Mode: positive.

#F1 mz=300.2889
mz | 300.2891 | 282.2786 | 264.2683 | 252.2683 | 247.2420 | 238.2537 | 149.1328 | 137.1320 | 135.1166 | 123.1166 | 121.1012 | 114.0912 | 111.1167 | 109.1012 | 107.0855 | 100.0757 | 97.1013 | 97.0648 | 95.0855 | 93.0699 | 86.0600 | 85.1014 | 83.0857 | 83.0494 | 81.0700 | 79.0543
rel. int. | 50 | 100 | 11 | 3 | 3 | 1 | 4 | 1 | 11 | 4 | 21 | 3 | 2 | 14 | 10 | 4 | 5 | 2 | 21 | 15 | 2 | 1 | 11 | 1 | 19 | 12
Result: Composition C18H38NO2+; not identified further. RT = 294 s.
Assigned peaks: 300.2891 C18H38NO2+ precursor | 282.2786 C18H36NO+ (loss of H2O) | 264.2683 C18H34N+ (loss of 2 H2O) | 135.1166 C10H15+ | 121.1012 C9H13+ | 109.1012 C8H13+ | 107.0855 C8H11+ | 97.1013 C7H13+ | 95.0855 C7H11+ | 93.0699 C7H9+ | 83.0857 C6H11+ | 81.0700 C6H9+ | 79.0543 C6H7+

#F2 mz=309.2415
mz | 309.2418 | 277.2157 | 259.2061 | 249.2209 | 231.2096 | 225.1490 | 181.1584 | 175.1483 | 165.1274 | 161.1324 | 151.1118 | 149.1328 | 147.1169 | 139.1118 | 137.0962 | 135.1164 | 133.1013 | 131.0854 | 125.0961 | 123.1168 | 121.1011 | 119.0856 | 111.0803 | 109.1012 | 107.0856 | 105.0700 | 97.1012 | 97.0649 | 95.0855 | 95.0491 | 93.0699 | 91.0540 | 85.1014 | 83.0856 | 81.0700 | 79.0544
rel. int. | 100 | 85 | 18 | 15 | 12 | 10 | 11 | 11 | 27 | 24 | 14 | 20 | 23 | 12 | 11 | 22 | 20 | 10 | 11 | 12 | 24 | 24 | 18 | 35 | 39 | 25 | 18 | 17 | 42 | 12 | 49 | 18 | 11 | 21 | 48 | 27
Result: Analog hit: FA 18:3;O | [M+H]+ | delta +14.0157 | +CH2. Formula C19H32O3, [M+H]+. Treat the relationship as a lead only. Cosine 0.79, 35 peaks. RT = 319 s.
Assigned peaks: 309.2418 C19H33O3+ precursor | 277.2157 C18H29O2+ (loss of CH4O) | 259.2061 C18H27O+ (loss of CH6O2) | 249.2209 C17H29O+ (loss of C2H4O2) | 175.1483 C13H19+ | 165.1274 C11H17O+ | 161.1324 C12H17+ | 151.1118 C10H15O+ | 149.1328 C11H17+ | 147.1169 C11H15+ | 139.1118 C9H15O+ | 137.0962 C9H13O+ | 135.1164 C10H15+ | 133.1013 C10H13+ | 131.0854 C10H11+ | 125.0961 C8H13O+ | 123.1168 C9H15+ | 121.1011 C9H13+ | 119.0856 C9H11+ | 111.0803 C7H11O+ | 109.1012 C8H13+ | 107.0856 C8H11+ | 105.0700 C8H9+ | 97.1012 C7H13+ | 97.0649 C6H9O+ | 95.0855 C7H11+ | 95.0491 C6H7O+ | 93.0699 C7H9+ | 91.0540 C7H7+ | 85.1014 C6H13+ | 83.0856 C6H11+ | 81.0700 C6H9+ | 79.0544 C6H7+

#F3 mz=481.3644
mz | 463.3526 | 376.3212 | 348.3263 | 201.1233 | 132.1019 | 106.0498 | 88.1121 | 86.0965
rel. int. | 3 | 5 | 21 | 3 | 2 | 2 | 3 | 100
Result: Composition C27H49N2O5+; not identified further. Another ion of the same compound would help confirm this. RT = 328 s.
Assigned peaks: 376.3212 C24H42NO2+ | 348.3263 C23H42NO+ | 86.0965 C5H12N+

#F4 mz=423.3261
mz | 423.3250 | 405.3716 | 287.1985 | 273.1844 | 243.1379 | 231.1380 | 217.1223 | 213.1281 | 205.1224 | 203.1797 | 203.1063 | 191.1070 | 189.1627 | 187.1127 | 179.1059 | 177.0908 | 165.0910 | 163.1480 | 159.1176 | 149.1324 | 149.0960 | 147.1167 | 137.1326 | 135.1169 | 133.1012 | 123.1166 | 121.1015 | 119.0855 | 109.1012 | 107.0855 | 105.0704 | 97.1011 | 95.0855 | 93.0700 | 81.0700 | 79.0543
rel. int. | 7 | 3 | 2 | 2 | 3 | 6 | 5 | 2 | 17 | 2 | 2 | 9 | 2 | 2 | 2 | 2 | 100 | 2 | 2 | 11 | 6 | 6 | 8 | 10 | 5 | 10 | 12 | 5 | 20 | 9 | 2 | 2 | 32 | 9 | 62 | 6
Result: Composition C29H43O2+; not identified further. RT = 356 s.
Assigned peaks: 423.3250 C29H43O2+ precursor | 231.1380 C15H19O2+ | 217.1223 C14H17O2+ | 205.1224 C13H17O2+ | 191.1070 C12H15O2+ | 165.0910 C10H13O2+ | 149.1324 C11H17+ | 149.0960 C10H13O+ | 147.1167 C11H15+ | 137.1326 C10H17+ | 135.1169 C10H15+ | 133.1012 C10H13+ | 123.1166 C9H15+ | 121.1015 C9H13+ | 119.0855 C9H11+ | 109.1012 C8H13+ | 107.0855 C8H11+ | 95.0855 C7H11+ | 93.0700 C7H9+ | 81.0700 C6H9+ | 79.0543 C6H7+
Ranked candidates: Vatiquinone, CC(C)=CCCC(C)=CCCC(C)=CCCC(C)(O)CCC1=C(C)C(=O)C(C)=C(C)C1=O as [M+H-H2O]+: 0.30 | CC(C)=CCCC(C)=CC=CC(C)=CCCC1(C)CCc2c(C)c(O)c(C)c(C)c2O1 as [M+H]+: 0.10 | something else: 0.60

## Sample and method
Organism: Zea mays, Bacillus subtilis
Acquired on: Q-Exactive
Preparation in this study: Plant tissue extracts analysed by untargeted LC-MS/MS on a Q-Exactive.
Material: seed
Time: time point T2
Dataset: Corn Time Laps II
Tags: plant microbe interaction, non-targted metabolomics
